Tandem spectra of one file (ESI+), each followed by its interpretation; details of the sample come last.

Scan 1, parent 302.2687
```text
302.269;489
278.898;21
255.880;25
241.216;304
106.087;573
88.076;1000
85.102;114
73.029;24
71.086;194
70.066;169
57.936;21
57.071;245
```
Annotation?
Fragment formulas: 106.087 C4H12NO2+, 88.076 C4H10NO+. Likely formula C17H35NO3 ([M+H]+, ion C17H36NO3+). Class: Fatty Acyls. tR 373 s.
Candidates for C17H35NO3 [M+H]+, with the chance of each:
- N,N-bis(2-hydroxyethyl)tridecanamide, CCCCCCCCCCCCC(=O)N(CCO)CCO (0.16)
- other (0.84)

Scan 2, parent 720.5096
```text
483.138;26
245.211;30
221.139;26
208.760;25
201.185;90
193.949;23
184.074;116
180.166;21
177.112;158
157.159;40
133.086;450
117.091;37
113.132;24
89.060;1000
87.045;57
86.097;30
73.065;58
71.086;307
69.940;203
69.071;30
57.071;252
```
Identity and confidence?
Assigned ions: 201.185 C12H25O2+, 177.112 C8H17O4+, 133.086 C6H13O3+, 89.060 C4H9O2+, 71.086 C5H11+, 57.071 C4H9+. Likely formula C34H70O14 ([M+NH4]+, ion C34H74NO14+). Class: Organooxygen compounds. tR 366 s.
Candidates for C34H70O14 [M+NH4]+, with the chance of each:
- CCCCCCCCOCCOCCOCCOCCOCCOCCOCCOCCOCCOCCOCCOCCOCCO (0.43)
- other (0.57)

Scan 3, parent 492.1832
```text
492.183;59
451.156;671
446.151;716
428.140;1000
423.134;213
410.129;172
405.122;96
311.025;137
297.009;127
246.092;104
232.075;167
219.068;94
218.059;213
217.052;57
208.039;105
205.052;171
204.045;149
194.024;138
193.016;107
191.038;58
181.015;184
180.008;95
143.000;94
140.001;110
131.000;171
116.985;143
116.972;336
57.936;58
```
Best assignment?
No annotation. tR 446 s.

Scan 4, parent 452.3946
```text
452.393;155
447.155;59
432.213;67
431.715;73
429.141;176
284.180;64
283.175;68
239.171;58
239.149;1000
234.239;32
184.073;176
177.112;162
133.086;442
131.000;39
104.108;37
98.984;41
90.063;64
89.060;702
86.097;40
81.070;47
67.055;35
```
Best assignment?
Fragment formulas: 239.149 C10H23O6+, 81.070 C6H9+. Likely formula C24H50O6 ([M+NH4]+, ion C24H54NO6+). Class: Organooxygen compounds. tR 445 s.
Candidates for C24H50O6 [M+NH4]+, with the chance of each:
- CCCCCCCCCCCCCCOCCOCCOCCOCCOCCO (0.30)
- CCCCCCCCCCCCC(C)OCCOCCOCCOCCOCCO (in silico) (0.06)
- CCCCCCCCCCCC(CC)OCCOCCOCCOCCOCCO (in silico) (0.03)
- other (0.61)

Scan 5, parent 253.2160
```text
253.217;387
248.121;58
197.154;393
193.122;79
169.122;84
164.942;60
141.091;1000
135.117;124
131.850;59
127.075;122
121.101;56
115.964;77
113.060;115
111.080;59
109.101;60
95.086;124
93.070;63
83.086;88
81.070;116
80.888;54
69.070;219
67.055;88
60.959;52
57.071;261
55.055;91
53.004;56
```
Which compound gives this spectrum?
Fragment formulas: 197.154 C12H21O2+, 141.091 C8H13O2+, 135.117 C10H15+, 95.086 C7H11+, 69.070 C5H9+, 57.071 C4H9+. Composition C16H29O2+; not identified further. tR 364 s.

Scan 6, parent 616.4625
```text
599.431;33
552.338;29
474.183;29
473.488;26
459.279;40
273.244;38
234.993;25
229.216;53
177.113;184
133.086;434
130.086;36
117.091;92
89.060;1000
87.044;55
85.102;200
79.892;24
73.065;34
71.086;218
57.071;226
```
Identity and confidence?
Fragment formulas: 177.113 C8H17O4+, 133.086 C6H13O3+, 89.060 C4H9O2+, 85.102 C6H13+, 71.086 C5H11+, 57.071 C4H9+. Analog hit: Polidocanol | CCCCCCCCCCCCOCCOCCOCCOCCOCCOCCOCCOCCOCCO | [M+NH4]+ | delta +15.9949 | +O. That gives C30H62O11 ([M+NH4]+). Most simply an extra oxygen (hydroxylated or oxidized form), position undetermined. The link is tentative. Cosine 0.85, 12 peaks. tR 405 s.

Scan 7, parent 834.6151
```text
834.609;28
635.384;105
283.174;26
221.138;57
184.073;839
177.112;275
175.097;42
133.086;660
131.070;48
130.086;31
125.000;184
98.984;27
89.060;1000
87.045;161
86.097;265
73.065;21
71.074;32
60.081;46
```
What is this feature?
Composition C47H90KNO6P+; not identified further. This ion alone may not settle the call. tR 457 s.

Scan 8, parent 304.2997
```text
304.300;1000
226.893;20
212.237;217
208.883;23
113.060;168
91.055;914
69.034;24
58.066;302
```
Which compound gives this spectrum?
Assigned ions: 212.237 C14H30N+, 91.055 C7H7+, 58.066 C3H8N+. [M]+ of C21H38N: Benzododecinium, CCCCCCCCCCCC[N+](C)(C)Cc1ccccc1, or an isomer much like it. Class: Benzene and substituted derivatives. tR 375 s.
Candidates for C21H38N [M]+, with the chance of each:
- Benzododecinium, CCCCCCCCCCCC[N+](C)(C)Cc1ccccc1 (0.96)
- other (0.04)

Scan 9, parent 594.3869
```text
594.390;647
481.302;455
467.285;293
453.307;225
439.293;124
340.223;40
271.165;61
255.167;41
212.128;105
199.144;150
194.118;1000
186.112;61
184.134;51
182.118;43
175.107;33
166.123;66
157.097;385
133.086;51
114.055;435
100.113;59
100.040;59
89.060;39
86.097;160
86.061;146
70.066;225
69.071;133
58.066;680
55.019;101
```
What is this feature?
Fragments: 481.302 C24H41N4O6+, 194.118 C11H16NO2+, 58.066 C3H8N+. Likely formula C30H51N5O7 ([M+H]+, ion C30H52N5O7+). Class: Peptidomimetics. tR 356 s.
Candidates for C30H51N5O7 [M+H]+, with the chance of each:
- Destruxin B, CCC(C)C1N=C(O)C2CCCN2C(=O)C(CC(C)C)OC(=O)CCN=C(O)C(C)N(C)C(=O)C(C(C)C)N(C)C1=O (0.30)
- Bursaphelocide-B, CCC(C)C1N=C(O)C2CCCN2C(=O)C(C(C)CC)OC(=O)CCN=C(O)C(C)N(C)C(=O)C(C(C)C)N(C)C1=O (0.05)
- CCC(C)C1OC(=O)CCNC(=O)C(C)N(C)C(=O)C(C(C)C)N(C)C(=O)C(CC(C)C)NC(=O)C2CCCN2C1=O (0.03)
- other (0.62)

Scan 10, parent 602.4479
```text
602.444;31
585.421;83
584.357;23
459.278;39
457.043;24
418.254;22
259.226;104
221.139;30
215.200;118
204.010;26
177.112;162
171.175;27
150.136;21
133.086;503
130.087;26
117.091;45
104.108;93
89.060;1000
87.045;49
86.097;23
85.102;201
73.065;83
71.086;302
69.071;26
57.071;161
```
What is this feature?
Main product ions: 133.086 C6H13O3+, 89.060 C4H9O2+, 85.102 C6H13+, 71.086 C5H11+. Composition C29H64NO11+; not identified further. Class: Organooxygen compounds. tR 384 s.

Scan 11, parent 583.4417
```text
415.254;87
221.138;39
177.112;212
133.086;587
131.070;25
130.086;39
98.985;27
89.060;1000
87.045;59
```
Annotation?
Assigned ions: 415.254 C18H39O10+, 177.112 C8H17O4+, 133.086 C6H13O3+, 89.060 C4H9O2+. [M+H]+ of C30H62O10: Polidocanol, CCCCCCCCCCCCOCCOCCOCCOCCOCCOCCOCCOCCOCCO, or an isomer much like it. Class: Organooxygen compounds. tR 441 s.
Candidates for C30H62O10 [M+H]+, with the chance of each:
- Polidocanol, CCCCCCCCCCCCOCCOCCOCCOCCOCCOCCOCCOCCOCCO (0.94)
- other (0.06)

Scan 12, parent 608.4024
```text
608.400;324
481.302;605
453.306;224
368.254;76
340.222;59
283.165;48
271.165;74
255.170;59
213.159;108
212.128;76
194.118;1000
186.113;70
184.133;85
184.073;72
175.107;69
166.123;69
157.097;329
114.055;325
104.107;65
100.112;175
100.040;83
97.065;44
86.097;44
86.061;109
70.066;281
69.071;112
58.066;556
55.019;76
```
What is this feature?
Peaks explained: 481.302 C24H41N4O6+, 194.118 C11H16NO2+. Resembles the [M+H]+ spectrum of Destruxin B (CCC(C)C1NC(=O)C2CCCN2C(=O)C(CC(C)C)OC(=O)CCNC(=O)C(C)N(C)C(=O)C(C(C)C)N(C)C1=O, m/z 594.3861); the precursor differs by +CH2. So [M+H]+ of C31H53N5O7. Likely change: one more CH2 (methylated form or homolog). tR 370 s.

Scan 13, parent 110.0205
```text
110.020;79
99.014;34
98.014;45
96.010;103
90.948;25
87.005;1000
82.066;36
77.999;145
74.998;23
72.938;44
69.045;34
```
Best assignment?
No confident match or formula. tR 389 s.

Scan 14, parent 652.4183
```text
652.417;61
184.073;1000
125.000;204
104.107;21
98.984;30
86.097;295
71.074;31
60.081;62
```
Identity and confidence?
Main product ions: 184.073 C5H15NO4P+, 125.000 C2H6O4P+, 86.097 C5H12N+, 60.081 C3H10N+. Composition C32H63NO10P+; not identified further. Class: Glycerophospholipids. tR 422 s.

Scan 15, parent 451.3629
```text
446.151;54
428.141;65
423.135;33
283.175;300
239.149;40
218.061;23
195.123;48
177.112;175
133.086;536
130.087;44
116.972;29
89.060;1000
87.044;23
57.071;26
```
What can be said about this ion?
Peaks explained: 283.175 C12H27O7+, 195.123 C8H19O5+. Likely formula C24H50O7 ([M+H]+, ion C24H51O7+). Class: Organooxygen compounds. tR 442 s.
Candidates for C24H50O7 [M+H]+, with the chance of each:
- Hexaethylene glycol monododecyl ether, CCCCCCCCCCCCOCCOCCOCCOCCOCCOCCO (0.28)
- CCCCCCCCCCC(C)OCCOCCOCCOCCOCCOCCO (in silico) (0.06)
- other (0.66)

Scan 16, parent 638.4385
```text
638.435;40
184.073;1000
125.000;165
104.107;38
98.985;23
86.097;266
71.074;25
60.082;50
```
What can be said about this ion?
Fragments: 184.073 C5H15NO4P+, 125.000 C2H6O4P+, 86.097 C5H12N+. Composition C32H65NO9P+; not identified further. Class: Glycerophospholipids. tR 429 s.

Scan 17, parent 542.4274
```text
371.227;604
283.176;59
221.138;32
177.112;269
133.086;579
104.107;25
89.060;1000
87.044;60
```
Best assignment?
Peaks explained: 371.227 C16H35O9+, 283.176 C12H27O7+, 177.112 C8H17O4+, 133.086 C6H13O3+, 89.060 C4H9O2+, 87.044 C4H7O2+. Likely formula C27H56O9 ([M+NH4]+, ion C27H60NO9+). Class: Organooxygen compounds. tR 420 s.
Candidates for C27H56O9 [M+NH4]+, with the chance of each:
- CCCCCCCCCCCOCCOCCOCCOCCOCCOCCOCCOCCO (0.18)
- CCCCCCCCCC(C)OCCOCCOCCOCCOCCOCCOCCOCCO (in silico) (0.10)
- CCCCCCCCC(CC)OCCOCCOCCOCCOCCOCCOCCOCCO (in silico) (0.04)
- other (0.68)

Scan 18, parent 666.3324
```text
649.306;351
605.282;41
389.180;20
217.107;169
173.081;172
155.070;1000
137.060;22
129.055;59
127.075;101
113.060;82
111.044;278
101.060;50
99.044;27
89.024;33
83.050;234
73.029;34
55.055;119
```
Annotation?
Fragment formulas: 649.306 C30H49O15+, 217.107 C10H17O5+, 173.081 C8H13O4+, 155.070 C8H11O3+, 111.044 C6H7O2+, 83.050 C5H7O+. Likely formula C30H48O15 ([M+NH4]+, ion C30H52NO15+). Class: Carboxylic acids and derivatives. tR 346 s.
Candidates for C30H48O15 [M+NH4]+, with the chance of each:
- O=C1CCCCC(=O)OCCOCCOC(=O)CCCCC(=O)OCCOCCOC(=O)CCCCC(=O)OCCOCCO1 (in silico) (0.21)
- other (0.79)

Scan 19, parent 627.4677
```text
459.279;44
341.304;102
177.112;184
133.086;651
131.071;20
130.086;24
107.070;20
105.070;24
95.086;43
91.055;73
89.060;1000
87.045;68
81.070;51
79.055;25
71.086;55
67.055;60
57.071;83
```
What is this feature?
Assigned ions: 133.086 C6H13O3+, 89.060 C4H9O2+. Likely formula C32H66O11 ([M+H]+, ion C32H67O11+). Class: Organooxygen compounds. tR 441 s.
Candidates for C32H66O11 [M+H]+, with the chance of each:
- CCCCCCCCCCCCOCCOCCOCCOCCOCCOCCOCCOCCOCCOCCO (0.50)
- CC(C)CC(C)CC(CC(C)C)OCCOCCOCCOCCOCCOCCOCCOCCOCCOCCO (0.05)
- other (0.45)

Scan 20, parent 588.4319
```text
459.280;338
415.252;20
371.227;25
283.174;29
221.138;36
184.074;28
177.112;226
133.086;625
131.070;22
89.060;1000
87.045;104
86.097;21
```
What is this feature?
Main product ions: 459.280 C20H43O11+, 177.112 C8H17O4+, 133.086 C6H13O3+, 89.060 C4H9O2+. Likely formula C28H58O11 ([M+NH4]+, ion C28H62NO11+). Class: Organooxygen compounds. tR 357 s.
Candidates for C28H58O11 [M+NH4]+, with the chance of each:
- CCCCCCCCOCCOCCOCCOCCOCCOCCOCCOCCOCCOCCO (0.35)
- CCCCC(CC)COCCOCCOCCOCCOCCOCCOCCOCCOCCOCCO (0.07)
- other (0.58)

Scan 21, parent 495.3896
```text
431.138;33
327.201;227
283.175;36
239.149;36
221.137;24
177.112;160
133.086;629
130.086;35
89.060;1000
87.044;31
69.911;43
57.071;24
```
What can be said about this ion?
Assigned ions: 133.086 C6H13O3+, 89.060 C4H9O2+. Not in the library, but it fragments like Laureth-5 (CCCCCCCCCCCCOCCOCCOCCOCCOCCO) offset by +88.0524 = +C4H8O2. That gives C26H54O8 ([M+H]+). The scaffold is a hypothesis. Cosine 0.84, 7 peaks. tR 442 s.

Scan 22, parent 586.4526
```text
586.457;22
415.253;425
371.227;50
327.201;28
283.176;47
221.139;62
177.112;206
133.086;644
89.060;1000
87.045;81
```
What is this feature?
Fragments: 415.253 C18H39O10+, 221.139 C10H21O5+, 177.112 C8H17O4+, 133.086 C6H13O3+, 89.060 C4H9O2+, 87.045 C4H7O2+. Likely formula C29H60O10 ([M+NH4]+, ion C29H64NO10+). Class: Organooxygen compounds. tR 419 s.
Candidates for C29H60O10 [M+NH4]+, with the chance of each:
- CCCCCCCCCCCOCCOCCOCCOCCOCCOCCOCCOCCOCCO (0.17)
- CCCCCCCCCC(C)OCCOCCOCCOCCOCCOCCOCCOCCOCCO (in silico) (0.05)
- other (0.78)

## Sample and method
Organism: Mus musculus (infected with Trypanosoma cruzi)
Instrument: Q Exactive
Run details: latitude and longitude as deposited: 35.19 N, 97.44 W; treatment: vehicle; method: polar C18, positive mode, Q Exactive; extract: methanol (100%); health: acute Chagas disease; material: blood plasma
Project: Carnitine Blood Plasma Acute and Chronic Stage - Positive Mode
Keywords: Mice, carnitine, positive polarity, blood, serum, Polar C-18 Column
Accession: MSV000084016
